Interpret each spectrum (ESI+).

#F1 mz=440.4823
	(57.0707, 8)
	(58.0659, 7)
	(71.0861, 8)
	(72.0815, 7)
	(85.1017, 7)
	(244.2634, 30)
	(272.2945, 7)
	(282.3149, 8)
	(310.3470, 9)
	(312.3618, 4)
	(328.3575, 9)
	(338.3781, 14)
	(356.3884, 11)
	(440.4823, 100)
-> Ion formula C29H62NO+; adduct and structure open. Elutes at 18.0 min.
Fragment ions: 440.4823 C29H62NO+ precursor; 338.3781 C23H48N+; 328.3575 C21H46NO+; 310.3470 C21H44N+; 244.2634 C15H34NO+; 85.1017 C6H13+; 72.0815 C4H10N+; 71.0861 C5H11+; 58.0659 C3H8N+; 57.0707 C4H9+

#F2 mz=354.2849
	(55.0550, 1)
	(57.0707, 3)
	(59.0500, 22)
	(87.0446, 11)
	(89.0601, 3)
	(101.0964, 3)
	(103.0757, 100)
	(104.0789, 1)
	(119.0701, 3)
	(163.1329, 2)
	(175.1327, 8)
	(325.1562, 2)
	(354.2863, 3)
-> Likely formula C17H36O6 ([M+NH4]+, ion C17H40NO6+). Elutes at 18.0 min.
Fragment ions: 354.2863 C17H40NO6+ precursor; 175.1327 C9H19O3+; 103.0757 C5H11O2+; 87.0446 C4H7O2+; 59.0500 C3H7O+
Chance of each structure for C17H36O6 [M+NH4]+: 42% CCCCOCCOCCOCOCCOCCOCCCC; 58% none of these

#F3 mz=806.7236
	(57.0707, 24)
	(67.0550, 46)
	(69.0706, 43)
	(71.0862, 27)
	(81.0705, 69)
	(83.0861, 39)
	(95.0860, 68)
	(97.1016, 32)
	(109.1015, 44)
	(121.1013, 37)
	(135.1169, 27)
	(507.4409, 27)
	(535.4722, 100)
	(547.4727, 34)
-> [M+NH4]+ of TG 47:2, C50H92O6 (rule-based lipid annotation). Elutes at 18.0 min.
Fragment ions: 547.4727 C35H63O4+; 535.4722 C34H63O4+; 507.4409 C32H59O4+; 135.1169 C10H15+; 121.1013 C9H13+; 109.1015 C8H13+; 97.1016 C7H13+; 95.0860 C7H11+; 83.0861 C6H11+; 81.0705 C6H9+; 71.0862 C5H11+; 69.0706 C5H9+; 67.0550 C5H7+; 57.0707 C4H9+

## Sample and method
Species: Homo sapiens
Acquired on: Q-Exactive MS
Study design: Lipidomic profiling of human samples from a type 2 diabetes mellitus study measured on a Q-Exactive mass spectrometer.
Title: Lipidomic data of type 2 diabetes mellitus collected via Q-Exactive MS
